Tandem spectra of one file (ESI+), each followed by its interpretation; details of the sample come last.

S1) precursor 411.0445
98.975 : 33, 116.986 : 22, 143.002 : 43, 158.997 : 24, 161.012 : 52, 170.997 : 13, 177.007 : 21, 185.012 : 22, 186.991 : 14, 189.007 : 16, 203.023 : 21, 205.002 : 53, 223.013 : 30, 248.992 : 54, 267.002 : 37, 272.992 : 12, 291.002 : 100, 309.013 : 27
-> Best formula C10H20O13P2 as [M+H]+; not identified further. Elutes at 0.3 min.
Fragment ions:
m/z 116.986 H7O3P2+
m/z 143.002 C2H9O3P2+
m/z 158.997 C2H9O4P2+
m/z 161.012 C2H11O4P2+
m/z 170.997 C3H9O4P2+
m/z 177.007 C2H11O5P2+
m/z 185.012 C4H11O4P2+
m/z 186.991 C3H9O5P2+
m/z 189.007 C3H11O5P2+
m/z 203.023 C4H13O5P2+
m/z 205.002 C3H11O6P2+
m/z 223.013 C3H13O7P2+
m/z 248.992 C4H11O8P2+
m/z 267.002 C4H13O9P2+
m/z 272.992 C6H11O8P2+
m/z 291.002 C6H13O9P2+
m/z 309.013 C6H15O10P2+

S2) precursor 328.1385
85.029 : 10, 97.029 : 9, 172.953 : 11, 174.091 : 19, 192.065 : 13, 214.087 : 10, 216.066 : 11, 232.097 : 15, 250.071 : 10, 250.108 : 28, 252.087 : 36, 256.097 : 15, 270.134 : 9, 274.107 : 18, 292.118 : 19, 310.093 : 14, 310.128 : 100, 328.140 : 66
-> Likely formula C15H21NO7 ([M+H]+, ion C15H22NO7+). Elutes at 0.4 min.
Fragment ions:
m/z 85.029 C4H5O2+
m/z 97.029 C5H5O2+
m/z 174.091 C11H12NO+
m/z 192.065 C10H10NO3+
m/z 214.087 C13H12NO2+
m/z 216.066 C12H10NO3+
m/z 232.097 C13H14NO3+ (loss of C2H8O4)
m/z 250.071 C12H12NO5+ (loss of C3H10O2)
m/z 250.108 C13H16NO4+ (loss of C2H6O3)
m/z 252.087 C12H14NO5+ (loss of C3H8O2)
m/z 256.097 C15H14NO3+ (loss of H8O4)
m/z 270.134 C13H20NO5+ (loss of C2H2O2)
m/z 274.107 C15H16NO4+ (loss of 3 H2O)
m/z 292.118 C15H18NO5+ (loss of 2 H2O)
m/z 310.128 C15H20NO6+ (loss of H2O)
m/z 328.140 precursor
Structure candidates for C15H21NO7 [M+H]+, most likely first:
O=CC(NC(Cc1ccccc1)C(=O)O)C(O)C(O)C(O)CO, p=0.20
not listed, p=0.80

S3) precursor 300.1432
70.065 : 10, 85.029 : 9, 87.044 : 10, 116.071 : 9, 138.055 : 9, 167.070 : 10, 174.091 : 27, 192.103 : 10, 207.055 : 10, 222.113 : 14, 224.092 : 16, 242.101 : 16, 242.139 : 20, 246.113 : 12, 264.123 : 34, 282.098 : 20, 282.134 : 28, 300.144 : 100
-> Formula only (level 4): C14H21NO6, [M+H]+. Elutes at 0.4 min.
Fragment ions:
m/z 70.065 C4H8N+
m/z 85.029 C4H5O2+
m/z 87.044 C4H7O2+
m/z 116.071 C5H10NO2+
m/z 138.055 C7H8NO2+
m/z 167.070 C9H11O3+
m/z 174.091 C11H12NO+
m/z 192.103 C11H14NO2+
m/z 222.113 C12H16NO3+ (loss of C2H6O3)
m/z 224.092 C11H14NO4+ (loss of C3H8O2)
m/z 242.101 C11H16NO5+ (loss of C3H6O)
m/z 242.139 C12H20NO4+ (loss of C2H2O2)
m/z 246.113 C14H16NO3+ (loss of 3 H2O)
m/z 264.123 C14H18NO4+ (loss of 2 H2O)
m/z 282.134 C14H20NO5+ (loss of H2O)
m/z 300.144 precursor

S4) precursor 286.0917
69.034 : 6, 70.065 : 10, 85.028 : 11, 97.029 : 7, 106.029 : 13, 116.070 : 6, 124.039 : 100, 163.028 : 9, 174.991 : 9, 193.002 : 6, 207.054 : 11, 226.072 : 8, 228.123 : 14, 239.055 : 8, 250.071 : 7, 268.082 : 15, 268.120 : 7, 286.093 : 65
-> Ion formula C12H16NO7+; adduct and structure open. Elutes at 0.4 min.
Fragment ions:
m/z 69.034 C4H5O+
m/z 70.065 C4H8N+
m/z 85.028 C4H5O2+
m/z 97.029 C5H5O2+
m/z 106.029 C6H4NO+
m/z 116.070 C5H10NO2+
m/z 124.039 C6H6NO2+
m/z 226.072 C10H12NO5+ (loss of C2H4O2)
m/z 239.055 C11H11O6+ (loss of CH5NO)
m/z 250.071 C12H12NO5+ (loss of 2 H2O)
m/z 268.082 C12H14NO6+ (loss of H2O)
m/z 286.093 precursor

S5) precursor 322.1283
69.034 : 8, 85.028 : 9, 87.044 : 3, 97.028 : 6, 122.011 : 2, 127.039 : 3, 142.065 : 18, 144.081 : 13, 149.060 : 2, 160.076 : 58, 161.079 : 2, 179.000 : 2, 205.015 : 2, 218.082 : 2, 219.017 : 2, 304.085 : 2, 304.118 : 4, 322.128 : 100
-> Likely formula C16H19NO6 ([M+H]+, ion C16H20NO6+). Elutes at 0.4 min.
Fragment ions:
m/z 69.034 C4H5O+
m/z 85.028 C4H5O2+
m/z 87.044 C4H7O2+
m/z 97.028 C5H5O2+
m/z 127.039 C6H7O3+
m/z 142.065 C10H8N+
m/z 144.081 C10H10N+
m/z 160.076 C10H10NO+
m/z 304.118 C16H18NO5+ (loss of H2O)
m/z 322.128 precursor

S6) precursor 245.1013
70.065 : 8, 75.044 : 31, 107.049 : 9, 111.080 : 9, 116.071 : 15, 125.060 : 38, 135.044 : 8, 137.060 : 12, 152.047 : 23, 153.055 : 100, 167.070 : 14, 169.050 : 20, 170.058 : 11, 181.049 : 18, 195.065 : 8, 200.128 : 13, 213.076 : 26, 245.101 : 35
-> Likely formula C11H16O6 ([M+H]+, ion C11H17O6+). Elutes at 0.4 min.
Fragment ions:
m/z 75.044 C3H7O2+
m/z 107.049 C7H7O+
m/z 111.080 C7H11O+
m/z 125.060 C7H9O2+
m/z 135.044 C8H7O2+
m/z 137.060 C8H9O2+
m/z 152.047 C8H8O3+•
m/z 153.055 C8H9O3+ (loss of C3H8O3)
m/z 167.070 C9H11O3+ (loss of C2H6O3)
m/z 169.050 C8H9O4+ (loss of C3H8O2)
m/z 170.058 C8H10O4+•
m/z 181.049 C9H9O4+ (loss of C2H8O2)
m/z 195.065 C10H11O4+ (loss of CH6O2)
m/z 213.076 C10H13O5+ (loss of CH4O)
m/z 245.101 precursor

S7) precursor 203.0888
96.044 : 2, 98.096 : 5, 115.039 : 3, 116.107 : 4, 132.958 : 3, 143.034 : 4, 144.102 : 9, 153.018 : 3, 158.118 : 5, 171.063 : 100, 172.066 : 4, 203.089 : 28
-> Likely formula C7H16O5 ([M+Na]+, ion C7H16NaO5+). Elutes at 0.5 min.
Fragment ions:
m/z 171.063 C6H12NaO4+ (loss of CH4O)
m/z 203.089 precursor
Structure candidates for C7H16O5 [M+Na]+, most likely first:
COC(CC(O)C(O)CO)OC (in silico), p=0.07
COC(OC)C(O)C(O)C(C)O (in silico), p=0.04
not listed, p=0.89

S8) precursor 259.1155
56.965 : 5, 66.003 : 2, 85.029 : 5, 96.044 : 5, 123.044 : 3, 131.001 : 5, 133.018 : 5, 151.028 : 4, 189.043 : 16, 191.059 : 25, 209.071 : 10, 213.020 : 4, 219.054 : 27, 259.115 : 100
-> Unknown. Elutes at 0.6 min.

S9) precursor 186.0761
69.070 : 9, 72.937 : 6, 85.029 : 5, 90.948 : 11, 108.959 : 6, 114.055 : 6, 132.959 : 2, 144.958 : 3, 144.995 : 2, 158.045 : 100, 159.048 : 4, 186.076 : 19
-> Likely formula C8H11NO4 ([M+H]+, ion C8H12NO4+). Elutes at 0.8 min.
Fragment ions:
m/z 69.070 C5H9+
m/z 85.029 C4H5O2+
m/z 114.055 C5H8NO2+ (loss of C3H4O2)
m/z 158.045 C6H8NO4+ (loss of C2H4)
m/z 186.076 precursor

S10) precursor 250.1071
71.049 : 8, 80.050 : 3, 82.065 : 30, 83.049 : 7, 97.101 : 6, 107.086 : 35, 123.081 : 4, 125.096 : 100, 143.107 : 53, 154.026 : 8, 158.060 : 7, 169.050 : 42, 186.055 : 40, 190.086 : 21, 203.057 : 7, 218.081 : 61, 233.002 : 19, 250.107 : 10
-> Likely formula C13H15NO4 ([M+H]+, ion C13H16NO4+). Elutes at 0.9 min.
Fragment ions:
m/z 71.049 C4H7O+
m/z 82.065 C5H8N+
m/z 83.049 C5H7O+
m/z 97.101 C7H13+
m/z 107.086 C8H11+
m/z 125.096 C8H13O+
m/z 158.060 C10H8NO+ (loss of C3H8O3)
m/z 169.050 C8H9O4+ (loss of C5H7N)
m/z 186.055 C11H8NO2+ (loss of C2H8O2)
m/z 190.086 C11H12NO2+ (loss of C2H4O2)
m/z 218.081 C12H12NO3+ (loss of CH4O)
m/z 250.107 precursor

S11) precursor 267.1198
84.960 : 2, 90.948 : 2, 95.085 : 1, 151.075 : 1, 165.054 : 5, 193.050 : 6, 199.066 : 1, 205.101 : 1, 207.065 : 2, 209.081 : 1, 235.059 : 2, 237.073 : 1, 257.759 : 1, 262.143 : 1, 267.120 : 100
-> Unknown. Elutes at 0.9 min.

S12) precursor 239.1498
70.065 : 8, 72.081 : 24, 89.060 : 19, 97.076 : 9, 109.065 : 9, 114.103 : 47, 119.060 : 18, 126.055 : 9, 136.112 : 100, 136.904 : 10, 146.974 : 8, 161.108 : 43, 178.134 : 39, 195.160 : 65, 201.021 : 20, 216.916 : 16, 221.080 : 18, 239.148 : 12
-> Ion formula C11H19N4O2+; adduct and structure open. Elutes at 1.3 min.
Fragment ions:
m/z 70.065 C4H8N+
m/z 72.081 C4H10N+
m/z 97.076 C5H9N2+
m/z 109.065 C7H9O+
m/z 114.103 C5H12N3+
m/z 119.060 C7H7N2+
m/z 126.055 C6H8NO2+
m/z 136.112 C9H14N+
m/z 161.108 C10H13N2+ (loss of CH6N2O2)
m/z 178.134 C10H16N3+ (loss of CH3NO2)
m/z 195.160 C10H19N4+ (loss of CO2)
m/z 239.148 precursor

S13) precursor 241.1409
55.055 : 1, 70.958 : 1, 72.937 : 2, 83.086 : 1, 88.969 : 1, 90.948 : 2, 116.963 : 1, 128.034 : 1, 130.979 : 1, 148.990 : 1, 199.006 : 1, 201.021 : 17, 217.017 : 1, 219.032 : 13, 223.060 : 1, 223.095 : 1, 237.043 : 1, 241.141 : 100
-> No annotation. Elutes at 2.0 min.

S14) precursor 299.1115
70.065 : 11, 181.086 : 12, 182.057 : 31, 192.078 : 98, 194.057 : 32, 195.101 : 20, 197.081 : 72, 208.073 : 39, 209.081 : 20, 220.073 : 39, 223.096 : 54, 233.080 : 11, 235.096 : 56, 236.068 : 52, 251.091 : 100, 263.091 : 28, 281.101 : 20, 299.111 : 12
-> Ion C14H19O7+; neutral C14H18O7, RDBE 6; structure open. Elutes at 2.2 min.
Fragment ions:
m/z 181.086 C10H13O3+
m/z 182.057 C9H10O4+•
m/z 192.078 C11H12O3+•
m/z 194.057 C10H10O4+•
m/z 195.101 C11H15O3+
m/z 197.081 C10H13O4+
m/z 208.073 C11H12O4+•
m/z 209.081 C11H13O4+ (loss of C3H6O3)
m/z 220.073 C12H12O4+•
m/z 223.096 C12H15O4+ (loss of C2H4O3)
m/z 233.080 C13H13O4+ (loss of CH6O3)
m/z 235.096 C13H15O4+ (loss of CH2O2 + H2O)
m/z 236.068 C12H12O5+•
m/z 251.091 C13H15O5+ (loss of CH4O2)
m/z 263.091 C14H15O5+ (loss of 2 H2O)
m/z 281.101 C14H17O6+ (loss of H2O)
m/z 299.111 precursor

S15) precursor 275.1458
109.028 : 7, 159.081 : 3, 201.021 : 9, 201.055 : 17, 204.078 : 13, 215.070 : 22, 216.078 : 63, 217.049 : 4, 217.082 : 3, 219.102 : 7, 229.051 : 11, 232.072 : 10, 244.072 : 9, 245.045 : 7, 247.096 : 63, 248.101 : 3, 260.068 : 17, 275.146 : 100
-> No confident match or formula. Elutes at 2.2 min.

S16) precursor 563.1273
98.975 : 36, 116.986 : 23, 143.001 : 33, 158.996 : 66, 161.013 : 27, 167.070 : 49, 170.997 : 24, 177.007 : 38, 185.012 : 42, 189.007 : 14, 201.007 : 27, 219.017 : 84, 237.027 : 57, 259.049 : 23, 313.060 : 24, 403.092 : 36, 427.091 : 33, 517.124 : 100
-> Unassigned. Elutes at 2.2 min.

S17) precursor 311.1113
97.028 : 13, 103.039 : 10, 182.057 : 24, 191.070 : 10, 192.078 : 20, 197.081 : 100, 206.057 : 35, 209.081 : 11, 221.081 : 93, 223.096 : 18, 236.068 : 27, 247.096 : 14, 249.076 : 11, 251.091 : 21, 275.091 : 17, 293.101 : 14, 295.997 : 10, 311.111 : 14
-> Ion formula C15H19O7+; adduct and structure open. Elutes at 2.2 min.
Fragment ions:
m/z 97.028 C5H5O2+
m/z 103.039 C4H7O3+
m/z 182.057 C9H10O4+•
m/z 191.070 C11H11O3+
m/z 192.078 C11H12O3+•
m/z 197.081 C10H13O4+
m/z 206.057 C11H10O4+•
m/z 209.081 C11H13O4+
m/z 221.081 C12H13O4+ (loss of C3H6O3)
m/z 223.096 C12H15O4+ (loss of C3H4O3)
m/z 236.068 C12H12O5+•
m/z 247.096 C14H15O4+ (loss of CH2O2 + H2O)
m/z 249.076 C13H13O5+ (loss of C2H6O2)
m/z 251.091 C13H15O5+ (loss of C2H4O2)
m/z 275.091 C15H15O5+ (loss of 2 H2O)
m/z 293.101 C15H17O6+ (loss of H2O)
m/z 311.111 precursor

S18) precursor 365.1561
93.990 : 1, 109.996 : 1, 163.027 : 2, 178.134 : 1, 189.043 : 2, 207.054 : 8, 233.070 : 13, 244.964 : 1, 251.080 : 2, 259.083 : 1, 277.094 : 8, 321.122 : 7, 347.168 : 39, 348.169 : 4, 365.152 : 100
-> No annotation. Elutes at 2.2 min.

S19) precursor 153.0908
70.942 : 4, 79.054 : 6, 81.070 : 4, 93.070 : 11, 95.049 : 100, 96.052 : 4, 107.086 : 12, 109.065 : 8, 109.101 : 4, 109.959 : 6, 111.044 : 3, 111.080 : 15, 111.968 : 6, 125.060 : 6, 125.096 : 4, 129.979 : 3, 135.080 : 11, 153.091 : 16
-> Ion formula C9H13O2+; adduct and structure open. Elutes at 2.3 min.
Fragment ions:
m/z 79.054 C6H7+ (loss of C3H6O2)
m/z 93.070 C7H9+ (loss of C2H4O2)
m/z 95.049 C6H7O+ (loss of C3H6O)
m/z 107.086 C8H11+ (loss of CH2O2)
m/z 109.065 C7H9O+ (loss of C2H4O)
m/z 111.080 C7H11O+ (loss of C2H2O)
m/z 125.060 C7H9O2+ (loss of C2H4)
m/z 125.096 C8H13O+ (loss of CO)
m/z 135.080 C9H11O+ (loss of H2O)
m/z 153.091 precursor
Structure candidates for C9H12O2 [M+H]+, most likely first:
4-(5-methyl-2-furanyl)-2-butanone, CC(=O)CCc1ccc(C)o1, p=0.09
4-(2'-furyl-5'-methyl)-butan-2-one, CC(=O)CCCc1ccco1, p=0.06
not listed, p=0.85

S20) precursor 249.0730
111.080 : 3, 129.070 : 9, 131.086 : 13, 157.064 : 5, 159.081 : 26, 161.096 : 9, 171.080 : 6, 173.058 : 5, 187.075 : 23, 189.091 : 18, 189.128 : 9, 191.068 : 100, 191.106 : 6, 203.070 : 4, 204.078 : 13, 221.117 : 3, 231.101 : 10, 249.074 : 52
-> Ion formula C11H14NaO5+; adduct and structure open. This ion alone may not settle the call. Elutes at 2.3 min.
Fragment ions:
m/z 129.070 C10H9+
m/z 131.086 C10H11+
m/z 157.064 C11H9O+ (loss of H5NaO4)
m/z 191.068 C9H12NaO3+ (loss of C2H2O2)
m/z 249.074 precursor

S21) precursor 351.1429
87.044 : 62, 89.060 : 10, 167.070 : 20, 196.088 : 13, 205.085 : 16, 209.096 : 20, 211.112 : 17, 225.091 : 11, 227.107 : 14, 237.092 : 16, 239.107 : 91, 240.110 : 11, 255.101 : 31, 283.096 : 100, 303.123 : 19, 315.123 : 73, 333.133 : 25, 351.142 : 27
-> Level 4: C18H22O7 | [M+H]+. Elutes at 2.4 min.
Fragment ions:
m/z 87.044 C4H7O2+
m/z 89.060 C4H9O2+
m/z 167.070 C9H11O3+
m/z 196.088 C14H12O+•
m/z 205.085 C12H13O3+
m/z 209.096 C15H13O+
m/z 211.112 C15H15O+
m/z 225.091 C15H13O2+
m/z 227.107 C15H15O2+
m/z 237.092 C16H13O2+
m/z 239.107 C16H15O2+
m/z 255.101 C16H15O3+ (loss of C2H8O4)
m/z 283.096 C17H15O4+ (loss of CH8O3)
m/z 303.123 C17H19O5+ (loss of CH4O2)
m/z 315.123 C18H19O5+ (loss of 2 H2O)
m/z 333.133 C18H21O6+ (loss of H2O)
m/z 351.142 precursor

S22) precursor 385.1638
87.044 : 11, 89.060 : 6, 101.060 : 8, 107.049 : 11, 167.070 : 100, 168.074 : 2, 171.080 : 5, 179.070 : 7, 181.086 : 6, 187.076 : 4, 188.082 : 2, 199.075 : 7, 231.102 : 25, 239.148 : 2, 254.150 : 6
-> Ion formula C22H25O6+; adduct and structure open. Elutes at 2.4 min.
Fragment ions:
m/z 87.044 C4H7O2+
m/z 101.060 C5H9O2+
m/z 107.049 C7H7O+
m/z 167.070 C9H11O3+
m/z 171.080 C12H11O+
m/z 179.070 C10H11O3+
m/z 181.086 C10H13O3+
m/z 187.076 C12H11O2+
m/z 199.075 C13H11O2+
m/z 231.102 C14H15O3+

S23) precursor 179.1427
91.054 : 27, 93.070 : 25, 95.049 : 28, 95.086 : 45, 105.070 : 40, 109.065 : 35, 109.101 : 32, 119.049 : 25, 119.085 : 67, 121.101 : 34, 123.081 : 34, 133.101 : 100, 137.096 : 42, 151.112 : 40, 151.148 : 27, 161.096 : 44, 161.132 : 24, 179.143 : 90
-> Ion formula C12H19O+; adduct and structure open. Elutes at 2.4 min.
Fragment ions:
m/z 91.054 C7H7+ (loss of C5H12O)
m/z 93.070 C7H9+ (loss of C5H10O)
m/z 95.049 C6H7O+ (loss of C6H12)
m/z 95.086 C7H11+ (loss of C5H8O)
m/z 105.070 C8H9+ (loss of C4H10O)
m/z 109.065 C7H9O+ (loss of C5H10)
m/z 109.101 C8H13+ (loss of C4H6O)
m/z 119.085 C9H11+ (loss of C3H8O)
m/z 121.101 C9H13+ (loss of C3H6O)
m/z 123.081 C8H11O+ (loss of C4H8)
m/z 133.101 C10H13+ (loss of C2H6O)
m/z 137.096 C9H13O+ (loss of C3H6)
m/z 151.112 C10H15O+ (loss of C2H4)
m/z 151.148 C11H19+ (loss of CO)
m/z 161.132 C12H17+ (loss of H2O)
m/z 179.143 precursor

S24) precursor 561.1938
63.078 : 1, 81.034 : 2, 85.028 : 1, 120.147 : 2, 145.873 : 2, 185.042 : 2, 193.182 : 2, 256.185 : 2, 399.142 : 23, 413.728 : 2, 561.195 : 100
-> Ion formula C26H34NaO12+; adduct and structure open. Elutes at 2.5 min.
Fragment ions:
m/z 81.034 C5H5O+
m/z 85.028 C4H5O2+
m/z 185.042 C6H10NaO5+
m/z 399.142 C20H24NaO7+
m/z 561.195 precursor
Structure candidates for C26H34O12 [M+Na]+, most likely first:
Diosbulbinoside F, COC(=O)C1CC(O)CC2C1=C(OC1OC(CO)C(O)C(O)C1O)CC1C(=O)OC(c3ccoc3)CC12C, p=0.38
borapetoside A, CC12CC(c3ccoc3)OC(=O)C1CC1OC(=O)C3(O)C(OC4OC(CO)C(O)C(O)C4O)CCC2C13C, p=0.04
not listed, p=0.58

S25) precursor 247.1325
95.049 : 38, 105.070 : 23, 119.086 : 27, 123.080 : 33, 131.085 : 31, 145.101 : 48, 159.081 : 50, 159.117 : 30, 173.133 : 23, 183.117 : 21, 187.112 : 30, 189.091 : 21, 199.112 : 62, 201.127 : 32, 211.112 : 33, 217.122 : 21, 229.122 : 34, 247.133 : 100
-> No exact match. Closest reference: Dihydroartemisinin, CC1CCC2C(C)C(O)OC3OC4(C)CCC1C32OO4 ([M+H-2H2O]+ 249.1485), shifted by -2.0157 (-H2). That gives C15H19O3+. The link is tentative. Elutes at 2.6 min.
Fragment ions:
m/z 95.049 C6H7O+
m/z 105.070 C8H9+
m/z 119.086 C9H11+
m/z 123.080 C8H11O+
m/z 131.085 C10H11+
m/z 145.101 C11H13+
m/z 159.081 C11H11O+ (loss of C4H8O2)
m/z 159.117 C12H15+ (loss of C3H4O3)
m/z 173.133 C13H17+ (loss of C2H2O3)
m/z 183.117 C14H15+ (loss of CH2O2 + H2O)
m/z 187.112 C13H15O+ (loss of C2H4O2)
m/z 189.091 C12H13O2+ (loss of C3H6O)
m/z 201.127 C14H17O+ (loss of CH2O2)
m/z 211.112 C15H15O+ (loss of 2 H2O)
m/z 229.122 C15H17O2+ (loss of H2O)
m/z 247.133 precursor

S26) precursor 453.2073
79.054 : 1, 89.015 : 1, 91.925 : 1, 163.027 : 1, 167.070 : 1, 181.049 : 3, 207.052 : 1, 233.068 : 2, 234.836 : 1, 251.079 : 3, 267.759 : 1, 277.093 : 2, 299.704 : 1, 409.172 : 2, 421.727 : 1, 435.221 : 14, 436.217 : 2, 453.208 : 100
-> Unassigned. Elutes at 2.6 min.

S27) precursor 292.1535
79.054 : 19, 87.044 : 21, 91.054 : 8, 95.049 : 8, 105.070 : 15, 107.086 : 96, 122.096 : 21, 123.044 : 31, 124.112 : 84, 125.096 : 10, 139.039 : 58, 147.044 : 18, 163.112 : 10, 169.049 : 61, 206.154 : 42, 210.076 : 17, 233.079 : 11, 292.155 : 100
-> Ion formula C16H22NO4+; adduct and structure open. Elutes at 2.6 min.
Fragment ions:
m/z 79.054 C6H7+
m/z 87.044 C4H7O2+
m/z 91.054 C7H7+
m/z 95.049 C6H7O+
m/z 105.070 C8H9+
m/z 107.086 C8H11+
m/z 122.096 C8H12N+
m/z 123.044 C7H7O2+
m/z 124.112 C8H14N+
m/z 125.096 C8H13O+
m/z 139.039 C7H7O3+
m/z 147.044 C9H7O2+
m/z 163.112 C11H15O+
m/z 169.049 C8H9O4+
m/z 206.154 C13H20NO+ (loss of C3H2O3)
m/z 210.076 C10H12NO4+ (loss of C6H10)
m/z 292.155 precursor

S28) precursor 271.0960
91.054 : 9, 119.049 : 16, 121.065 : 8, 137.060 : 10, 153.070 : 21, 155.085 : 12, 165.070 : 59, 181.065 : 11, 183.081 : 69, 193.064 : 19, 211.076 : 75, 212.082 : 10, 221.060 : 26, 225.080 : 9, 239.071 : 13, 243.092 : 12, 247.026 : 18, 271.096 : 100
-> Likely formula C16H14O4 ([M+H]+, ion C16H15O4+). Class: Stilbenes. Elutes at 2.6 min.
Fragment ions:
m/z 91.054 C7H7+
m/z 119.049 C8H7O+
m/z 121.065 C8H9O+
m/z 137.060 C8H9O2+
m/z 153.070 C12H9+
m/z 155.085 C12H11+
m/z 165.070 C13H9+
m/z 181.065 C13H9O+ (loss of C3H6O3)
m/z 183.081 C13H11O+ (loss of C3H4O3)
m/z 193.064 C14H9O+ (loss of C2H6O3)
m/z 211.076 C14H11O2+ (loss of C2H4O2)
m/z 221.060 C15H9O2+ (loss of CH6O2)
m/z 239.071 C15H11O3+ (loss of CH4O)
m/z 271.096 precursor
Structure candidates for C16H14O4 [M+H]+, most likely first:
COc1cc(C=Cc2ccc(O)c(C=O)c2)ccc1O, p=0.12
COc1cc(C=Cc2ccc(O)cc2)cc(C=O)c1O (in silico), p=0.05
not listed, p=0.83

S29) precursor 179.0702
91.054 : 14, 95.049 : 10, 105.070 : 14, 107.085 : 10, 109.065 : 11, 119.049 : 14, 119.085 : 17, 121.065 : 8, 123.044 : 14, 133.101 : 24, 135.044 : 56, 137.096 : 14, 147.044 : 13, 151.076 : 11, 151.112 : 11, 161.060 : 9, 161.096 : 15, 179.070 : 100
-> Ion formula C10H11O3+; adduct and structure open. Elutes at 2.7 min.
Fragment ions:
m/z 91.054 C7H7+ (loss of C3H4O3)
m/z 95.049 C6H7O+ (loss of C4H4O2)
m/z 105.070 C8H9+ (loss of C2H2O3)
m/z 107.085 C8H11+ (loss of C2O3)
m/z 109.065 C7H9O+ (loss of C3H2O2)
m/z 119.049 C8H7O+ (loss of C2H4O2)
m/z 121.065 C8H9O+ (loss of C2H2O2)
m/z 123.044 C7H7O2+ (loss of C3H4O)
m/z 135.044 C8H7O2+ (loss of C2H4O)
m/z 147.044 C9H7O2+ (loss of CH4O)
m/z 151.076 C9H11O2+ (loss of CO)
m/z 161.060 C10H9O2+ (loss of H2O)
m/z 179.070 precursor

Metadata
Mass spectrometer: Q Exactive
Study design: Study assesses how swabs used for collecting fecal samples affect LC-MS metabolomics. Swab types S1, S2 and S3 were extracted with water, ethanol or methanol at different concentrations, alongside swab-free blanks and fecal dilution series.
Method: C18 RP-UHPLC Q Exactive positive
Run type: blank
Dataset: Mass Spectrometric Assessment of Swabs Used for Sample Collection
